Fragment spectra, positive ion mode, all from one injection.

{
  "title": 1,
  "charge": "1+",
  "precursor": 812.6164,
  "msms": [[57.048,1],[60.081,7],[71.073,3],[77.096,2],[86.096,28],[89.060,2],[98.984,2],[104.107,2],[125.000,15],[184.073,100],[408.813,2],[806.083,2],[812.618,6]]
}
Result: Fragments are those of a phosphatidylcholine. Mass fits PC 38:3, C46H86NO8P, as [M+H]+. Eluted at 553 s.
Peak formulas, by exact mass: m/z 812.618 C46H87NO8P+ precursor | m/z 184.073 C5H15NO4P+ | m/z 125.000 C2H6O4P+ | m/z 86.096 C5H12N+ | m/z 60.081 C3H10N+

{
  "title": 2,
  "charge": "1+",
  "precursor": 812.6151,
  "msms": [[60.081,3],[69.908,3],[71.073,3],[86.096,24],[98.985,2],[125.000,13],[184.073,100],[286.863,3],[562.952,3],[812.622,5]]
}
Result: phosphatidylcholine; PC 38:3; C46H86NO8P; [M+H]+. Eluted at 557 s.
Peak formulas, by exact mass: m/z 812.622 C46H87NO8P+ precursor | m/z 184.073 C5H15NO4P+ | m/z 125.000 C2H6O4P+ | m/z 86.096 C5H12N+

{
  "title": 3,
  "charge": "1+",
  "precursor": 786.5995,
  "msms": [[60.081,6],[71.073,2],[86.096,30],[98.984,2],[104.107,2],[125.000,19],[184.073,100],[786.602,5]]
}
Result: Lipid: PC 36:2 (C44H84NO8P, [M+H]+). Eluted at 547 s.
Peak formulas, by exact mass: m/z 786.602 C44H85NO8P+ precursor | m/z 184.073 C5H15NO4P+ | m/z 125.000 C2H6O4P+ | m/z 86.096 C5H12N+ | m/z 60.081 C3H10N+

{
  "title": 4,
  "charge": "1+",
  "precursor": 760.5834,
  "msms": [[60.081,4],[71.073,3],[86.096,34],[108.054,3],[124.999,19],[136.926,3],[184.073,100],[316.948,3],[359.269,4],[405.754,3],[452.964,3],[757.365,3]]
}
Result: [M+H]+ of PC 34:1, C42H82NO8P (rule-based lipid annotation). Eluted at 559 s.
Peak formulas, by exact mass: m/z 184.073 C5H15NO4P+ | m/z 124.999 C2H6O4P+ | m/z 86.096 C5H12N+

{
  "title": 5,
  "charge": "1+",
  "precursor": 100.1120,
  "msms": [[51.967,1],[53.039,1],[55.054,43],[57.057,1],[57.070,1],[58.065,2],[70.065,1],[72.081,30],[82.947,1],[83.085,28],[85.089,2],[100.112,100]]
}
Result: The ion is C6H14N+. Likely class: Organonitrogen compounds. May be an in-source fragment. Confidence 1.00. Eluted at 554 s.
Peak formulas, by exact mass: m/z 100.112 C6H14N+ precursor | m/z 83.085 C6H11+ (NH3 lost) | m/z 72.081 C4H10N+ (C2H4 lost) | m/z 58.065 C3H8N+ (C3H6 lost) | m/z 55.054 C4H7+ (C2H7N lost)

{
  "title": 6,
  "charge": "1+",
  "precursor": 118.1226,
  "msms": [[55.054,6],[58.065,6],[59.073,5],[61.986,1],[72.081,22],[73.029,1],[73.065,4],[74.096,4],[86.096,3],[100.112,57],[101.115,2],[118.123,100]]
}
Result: Likely formula C6H15NO ([M+H]+, ion C6H16NO+). Confidence 0.98. Eluted at 553 s.
Ranked candidates for C6H15NO [M+H]+: N,N-Diethylethanolamine, CCN(CC)CCO, p=0.38 | 3-(ethylamino)butan-2-ol, CCNC(C)C(C)O, p=0.07 | something else, p=0.55
Peak formulas, by exact mass: m/z 118.123 C6H16NO+ precursor | m/z 100.112 C6H14N+ (H2O lost) | m/z 86.096 C5H12N+ (CH4O lost) | m/z 74.096 C4H12N+ (C2H4O lost) | m/z 73.065 C4H9O+ (C2H7N lost) | m/z 72.081 C4H10N+ (C2H6O lost) | m/z 58.065 C3H8N+ (C3H8O lost) | m/z 55.054 C4H7+ (C2H9NO lost)

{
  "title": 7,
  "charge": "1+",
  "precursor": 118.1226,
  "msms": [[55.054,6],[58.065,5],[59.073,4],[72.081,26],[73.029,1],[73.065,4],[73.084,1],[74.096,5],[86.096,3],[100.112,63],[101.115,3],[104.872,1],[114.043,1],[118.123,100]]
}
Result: Likely formula C6H15NO ([M+H]+, ion C6H16NO+). Confidence 0.99. Eluted at 549 s.
Ranked candidates for C6H15NO [M+H]+: N,N-Diethylethanolamine, CCN(CC)CCO, p=0.38 | 3-(ethylamino)butan-2-ol, CCNC(C)C(C)O, p=0.07 | something else, p=0.55
Peak formulas, by exact mass: m/z 118.123 C6H16NO+ precursor | m/z 100.112 C6H14N+ (H2O lost) | m/z 86.096 C5H12N+ (CH4O lost) | m/z 74.096 C4H12N+ (C2H4O lost) | m/z 73.065 C4H9O+ (C2H7N lost) | m/z 72.081 C4H10N+ (C2H6O lost) | m/z 58.065 C3H8N+ (C3H8O lost) | m/z 55.054 C4H7+ (C2H9NO lost)

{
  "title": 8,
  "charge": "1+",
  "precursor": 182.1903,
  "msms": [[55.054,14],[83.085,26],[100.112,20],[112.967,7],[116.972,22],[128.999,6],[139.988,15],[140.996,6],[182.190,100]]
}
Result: The ion is C12H24N+. Confidence 1.00. Eluted at 547 s.
Peak formulas, by exact mass: m/z 182.190 C12H24N+ precursor | m/z 100.112 C6H14N+ (C6H10 lost) | m/z 83.085 C6H11+ (C6H13N lost) | m/z 55.054 C4H7+ (C8H17N lost)

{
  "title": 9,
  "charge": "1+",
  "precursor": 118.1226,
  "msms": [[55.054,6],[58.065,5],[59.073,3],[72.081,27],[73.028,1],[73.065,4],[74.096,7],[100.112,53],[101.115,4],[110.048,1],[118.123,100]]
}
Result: Likely formula C6H15NO ([M+H]+, ion C6H16NO+). Confidence 0.99. Eluted at 557 s.
Ranked candidates for C6H15NO [M+H]+: N,N-Diethylethanolamine, CCN(CC)CCO, p=0.38 | 3-(ethylamino)butan-2-ol, CCNC(C)C(C)O, p=0.07 | something else, p=0.55
Peak formulas, by exact mass: m/z 118.123 C6H16NO+ precursor | m/z 100.112 C6H14N+ (H2O lost) | m/z 74.096 C4H12N+ (C2H4O lost) | m/z 73.065 C4H9O+ (C2H7N lost) | m/z 72.081 C4H10N+ (C2H6O lost) | m/z 58.065 C3H8N+ (C3H8O lost) | m/z 55.054 C4H7+ (C2H9NO lost)

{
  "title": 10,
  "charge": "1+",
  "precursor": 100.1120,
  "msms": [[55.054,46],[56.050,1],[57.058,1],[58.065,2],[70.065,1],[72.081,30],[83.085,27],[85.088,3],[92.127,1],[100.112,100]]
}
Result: The ion is C6H14N+. Likely class: Organonitrogen compounds. May be an in-source fragment. Confidence 1.00. Eluted at 550 s.
Peak formulas, by exact mass: m/z 100.112 C6H14N+ precursor | m/z 83.085 C6H11+ (NH3 lost) | m/z 72.081 C4H10N+ (C2H4 lost) | m/z 55.054 C4H7+ (C2H7N lost)

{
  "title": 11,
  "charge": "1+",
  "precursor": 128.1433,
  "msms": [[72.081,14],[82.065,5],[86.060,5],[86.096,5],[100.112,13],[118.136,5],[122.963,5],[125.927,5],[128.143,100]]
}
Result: The ion is C8H18N+. Confidence 0.99. Eluted at 560 s.
Peak formulas, by exact mass: m/z 128.143 C8H18N+ precursor | m/z 100.112 C6H14N+ (C2H4 lost) | m/z 86.096 C5H12N+ (C3H6 lost) | m/z 72.081 C4H10N+ (C4H8 lost)

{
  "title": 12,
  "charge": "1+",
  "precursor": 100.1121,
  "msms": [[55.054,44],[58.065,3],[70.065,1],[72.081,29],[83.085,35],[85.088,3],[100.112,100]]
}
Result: The ion is C6H14N+. Likely class: Organonitrogen compounds. Confidence 1.00. Eluted at 562 s.
Peak formulas, by exact mass: m/z 100.112 C6H14N+ precursor | m/z 83.085 C6H11+ (NH3 lost) | m/z 72.081 C4H10N+ (C2H4 lost) | m/z 58.065 C3H8N+ (C3H6 lost) | m/z 55.054 C4H7+ (C2H7N lost)

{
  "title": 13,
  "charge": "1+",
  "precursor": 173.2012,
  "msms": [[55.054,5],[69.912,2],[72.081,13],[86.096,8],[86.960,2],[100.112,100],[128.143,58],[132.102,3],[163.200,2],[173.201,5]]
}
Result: Likely formula C10H24N2 ([M+H]+, ion C10H25N2+). Likely class: Organonitrogen compounds. Confidence 0.96. Eluted at 561 s.
Ranked candidates for C10H24N2 [M+H]+: 1-N,1-N,3-N-triethylbutane-1,3-diamine, CCNC(C)CCN(CC)CC, p=0.13 | something else, p=0.87
Peak formulas, by exact mass: m/z 173.201 C10H25N2+ precursor | m/z 128.143 C8H18N+ (C2H7N lost) | m/z 100.112 C6H14N+ (C4H11N lost) | m/z 86.096 C5H12N+ (C5H13N lost) | m/z 72.081 C4H10N+ (C6H15N lost) | m/z 55.054 C4H7+ (C6H18N2 lost)

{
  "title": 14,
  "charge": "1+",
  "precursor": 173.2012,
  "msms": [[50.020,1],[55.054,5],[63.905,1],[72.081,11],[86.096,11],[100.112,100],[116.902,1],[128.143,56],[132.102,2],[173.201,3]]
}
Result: Likely formula C10H24N2 ([M+H]+, ion C10H25N2+). Likely class: Organonitrogen compounds. Confidence 0.97. Eluted at 553 s.
Ranked candidates for C10H24N2 [M+H]+: 1-N,1-N,3-N-triethylbutane-1,3-diamine, CCNC(C)CCN(CC)CC, p=0.13 | something else, p=0.87
Peak formulas, by exact mass: m/z 173.201 C10H25N2+ precursor | m/z 128.143 C8H18N+ (C2H7N lost) | m/z 100.112 C6H14N+ (C4H11N lost) | m/z 86.096 C5H12N+ (C5H13N lost) | m/z 72.081 C4H10N+ (C6H15N lost) | m/z 55.054 C4H7+ (C6H18N2 lost)

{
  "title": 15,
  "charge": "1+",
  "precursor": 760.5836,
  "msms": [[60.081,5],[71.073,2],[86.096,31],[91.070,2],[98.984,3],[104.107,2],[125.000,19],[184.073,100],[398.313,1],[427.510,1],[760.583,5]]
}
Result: PC 34:1, C42H82NO8P, [M+H]+; phosphatidylcholine by its class-specific fragments. Eluted at 547 s.
Peak formulas, by exact mass: m/z 760.583 C42H83NO8P+ precursor | m/z 184.073 C5H15NO4P+ | m/z 125.000 C2H6O4P+ | m/z 86.096 C5H12N+ | m/z 60.081 C3H10N+

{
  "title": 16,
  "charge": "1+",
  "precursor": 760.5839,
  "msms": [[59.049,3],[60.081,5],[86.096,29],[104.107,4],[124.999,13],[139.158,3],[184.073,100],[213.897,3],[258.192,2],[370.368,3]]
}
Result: Fragments are those of a phosphatidylcholine. Mass fits PC 34:1, C42H82NO8P, as [M+H]+. Eluted at 562 s.
Peak formulas, by exact mass: m/z 184.073 C5H15NO4P+ | m/z 124.999 C2H6O4P+ | m/z 104.107 C5H14NO+ | m/z 86.096 C5H12N+ | m/z 60.081 C3H10N+

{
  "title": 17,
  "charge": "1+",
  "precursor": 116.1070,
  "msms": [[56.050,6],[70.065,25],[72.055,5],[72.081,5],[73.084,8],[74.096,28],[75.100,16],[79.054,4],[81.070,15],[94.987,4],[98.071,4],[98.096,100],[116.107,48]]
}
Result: The ion is C6H14NO+. Confidence 1.00. Eluted at 556 s.
Peak formulas, by exact mass: m/z 116.107 C6H14NO+ precursor | m/z 98.096 C6H12N+ (H2O lost) | m/z 81.070 C6H9+ (H2O + NH3 lost) | m/z 74.096 C4H12N+ (C2H2O lost) | m/z 72.081 C4H10N+ (C2H4O lost) | m/z 70.065 C4H8N+ (C2H6O lost) | m/z 56.050 C3H6N+ (C3H8O lost)

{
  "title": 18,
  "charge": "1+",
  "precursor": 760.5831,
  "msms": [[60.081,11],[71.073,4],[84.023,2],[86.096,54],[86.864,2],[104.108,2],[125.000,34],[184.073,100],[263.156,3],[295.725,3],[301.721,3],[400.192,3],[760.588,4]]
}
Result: Lipid: PC 34:1 (C42H82NO8P, [M+H]+). Eluted at 551 s.
Peak formulas, by exact mass: m/z 760.588 C42H83NO8P+ precursor | m/z 184.073 C5H15NO4P+ | m/z 125.000 C2H6O4P+ | m/z 86.096 C5H12N+ | m/z 60.081 C3H10N+

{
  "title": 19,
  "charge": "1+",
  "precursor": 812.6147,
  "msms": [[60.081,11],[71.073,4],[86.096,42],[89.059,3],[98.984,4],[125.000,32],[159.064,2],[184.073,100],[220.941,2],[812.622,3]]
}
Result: PC 38:3, C46H86NO8P, [M+H]+; phosphatidylcholine by its class-specific fragments. Eluted at 548 s.
Peak formulas, by exact mass: m/z 812.622 C46H87NO8P+ precursor | m/z 184.073 C5H15NO4P+ | m/z 125.000 C2H6O4P+ | m/z 98.984 H4O4P+ | m/z 86.096 C5H12N+ | m/z 60.081 C3H10N+

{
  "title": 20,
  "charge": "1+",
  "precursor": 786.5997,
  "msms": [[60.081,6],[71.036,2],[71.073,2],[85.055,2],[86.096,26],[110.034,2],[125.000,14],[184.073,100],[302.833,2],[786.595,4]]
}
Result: [M+H]+ of PC 36:2, C44H84NO8P (rule-based lipid annotation). Eluted at 562 s.
Peak formulas, by exact mass: m/z 786.595 C44H85NO8P+ precursor | m/z 184.073 C5H15NO4P+ | m/z 125.000 C2H6O4P+ | m/z 86.096 C5H12N+ | m/z 60.081 C3H10N+

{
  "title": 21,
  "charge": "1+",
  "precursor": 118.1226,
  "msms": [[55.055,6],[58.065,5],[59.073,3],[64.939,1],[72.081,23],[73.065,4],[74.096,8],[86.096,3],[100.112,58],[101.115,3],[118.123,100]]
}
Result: Likely formula C6H15NO ([M+H]+, ion C6H16NO+). Confidence 0.99. Eluted at 561 s.
Ranked candidates for C6H15NO [M+H]+: N,N-Diethylethanolamine, CCN(CC)CCO, p=0.38 | 3-(ethylamino)butan-2-ol, CCNC(C)C(C)O, p=0.07 | something else, p=0.55
Peak formulas, by exact mass: m/z 118.123 C6H16NO+ precursor | m/z 100.112 C6H14N+ (H2O lost) | m/z 86.096 C5H12N+ (CH4O lost) | m/z 74.096 C4H12N+ (C2H4O lost) | m/z 73.065 C4H9O+ (C2H7N lost) | m/z 72.081 C4H10N+ (C2H6O lost) | m/z 58.065 C3H8N+ (C3H8O lost) | m/z 55.055 C4H7+ (C2H9NO lost)

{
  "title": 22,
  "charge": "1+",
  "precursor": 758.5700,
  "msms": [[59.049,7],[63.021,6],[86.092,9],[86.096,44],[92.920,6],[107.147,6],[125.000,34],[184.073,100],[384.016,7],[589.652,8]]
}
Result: [M+H]+ of PC 34:2, C42H80NO8P (rule-based lipid annotation). Eluted at 551 s.
Peak formulas, by exact mass: m/z 184.073 C5H15NO4P+ | m/z 125.000 C2H6O4P+ | m/z 86.096 C5H12N+ | m/z 59.049 C3H7O+

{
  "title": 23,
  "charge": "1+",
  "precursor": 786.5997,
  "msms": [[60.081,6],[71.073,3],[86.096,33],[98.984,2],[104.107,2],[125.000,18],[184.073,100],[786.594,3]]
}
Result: PC 36:2, C44H84NO8P, [M+H]+; phosphatidylcholine by its class-specific fragments. Eluted at 555 s.
Peak formulas, by exact mass: m/z 786.594 C44H85NO8P+ precursor | m/z 184.073 C5H15NO4P+ | m/z 125.000 C2H6O4P+ | m/z 86.096 C5H12N+ | m/z 60.081 C3H10N+

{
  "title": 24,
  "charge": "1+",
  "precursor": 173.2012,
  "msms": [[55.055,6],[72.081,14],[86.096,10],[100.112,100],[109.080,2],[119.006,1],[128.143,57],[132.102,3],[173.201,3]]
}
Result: Likely formula C10H24N2 ([M+H]+, ion C10H25N2+). Likely class: Organonitrogen compounds. Confidence 0.97. Eluted at 548 s.
Ranked candidates for C10H24N2 [M+H]+: 1-N,1-N,3-N-triethylbutane-1,3-diamine, CCNC(C)CCN(CC)CC, p=0.13 | something else, p=0.87
Peak formulas, by exact mass: m/z 173.201 C10H25N2+ precursor | m/z 128.143 C8H18N+ (C2H7N lost) | m/z 100.112 C6H14N+ (C4H11N lost) | m/z 86.096 C5H12N+ (C5H13N lost) | m/z 72.081 C4H10N+ (C6H15N lost) | m/z 55.055 C4H7+ (C6H18N2 lost)

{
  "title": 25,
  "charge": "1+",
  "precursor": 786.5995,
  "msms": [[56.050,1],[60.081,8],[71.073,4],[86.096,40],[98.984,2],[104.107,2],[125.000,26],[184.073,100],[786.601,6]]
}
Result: Level 3: PC 36:2 | C44H84NO8P | [M+H]+. Eluted at 551 s.
Peak formulas, by exact mass: m/z 786.601 C44H85NO8P+ precursor | m/z 184.073 C5H15NO4P+ | m/z 125.000 C2H6O4P+ | m/z 86.096 C5H12N+ | m/z 60.081 C3H10N+

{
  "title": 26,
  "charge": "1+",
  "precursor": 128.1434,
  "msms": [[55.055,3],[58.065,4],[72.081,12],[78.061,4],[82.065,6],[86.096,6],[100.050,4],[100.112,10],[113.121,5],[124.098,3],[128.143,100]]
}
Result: Likely formula C8H17N ([M+H]+, ion C8H18N+). Confidence 0.95. Eluted at 548 s.
Peak formulas, by exact mass: m/z 128.143 C8H18N+ precursor | m/z 100.112 C6H14N+ (C2H4 lost) | m/z 86.096 C5H12N+ (C3H6 lost) | m/z 72.081 C4H10N+ (C4H8 lost) | m/z 58.065 C3H8N+ (C5H10 lost) | m/z 55.055 C4H7+ (C4H11N lost)

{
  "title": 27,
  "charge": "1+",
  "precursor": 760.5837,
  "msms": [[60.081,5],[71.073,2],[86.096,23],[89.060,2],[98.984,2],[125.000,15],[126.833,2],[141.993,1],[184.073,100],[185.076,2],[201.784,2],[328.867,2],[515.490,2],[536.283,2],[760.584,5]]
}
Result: phosphatidylcholine; PC 34:1; C42H82NO8P; [M+H]+. Eluted at 555 s.
Peak formulas, by exact mass: m/z 760.584 C42H83NO8P+ precursor | m/z 184.073 C5H15NO4P+ | m/z 125.000 C2H6O4P+ | m/z 86.096 C5H12N+ | m/z 60.081 C3H10N+

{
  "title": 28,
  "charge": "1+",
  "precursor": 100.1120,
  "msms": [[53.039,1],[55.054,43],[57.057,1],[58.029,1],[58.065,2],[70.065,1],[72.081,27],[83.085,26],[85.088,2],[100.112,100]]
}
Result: The ion is C6H14N+. Likely class: Organonitrogen compounds. May be an in-source fragment. Confidence 1.00. Eluted at 558 s.
Peak formulas, by exact mass: m/z 100.112 C6H14N+ precursor | m/z 83.085 C6H11+ (NH3 lost) | m/z 72.081 C4H10N+ (C2H4 lost) | m/z 58.065 C3H8N+ (C3H6 lost) | m/z 55.054 C4H7+ (C2H7N lost)

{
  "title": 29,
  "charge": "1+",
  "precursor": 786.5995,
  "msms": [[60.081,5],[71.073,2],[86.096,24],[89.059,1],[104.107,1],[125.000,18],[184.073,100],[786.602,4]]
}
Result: [M+H]+ of PC 36:2, C44H84NO8P (rule-based lipid annotation). Sum composition; the individual chains are not resolved. Eluted at 558 s.
Peak formulas, by exact mass: m/z 786.602 C44H85NO8P+ precursor | m/z 184.073 C5H15NO4P+ | m/z 125.000 C2H6O4P+ | m/z 86.096 C5H12N+ | m/z 60.081 C3H10N+

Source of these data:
Organism: Mus musculus
Mass spectrometer: Q Exactive
Preparation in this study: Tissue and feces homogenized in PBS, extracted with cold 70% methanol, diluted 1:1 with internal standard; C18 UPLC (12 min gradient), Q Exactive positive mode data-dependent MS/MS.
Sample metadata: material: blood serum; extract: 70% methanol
Study: BAAT knockout mouse metabolome
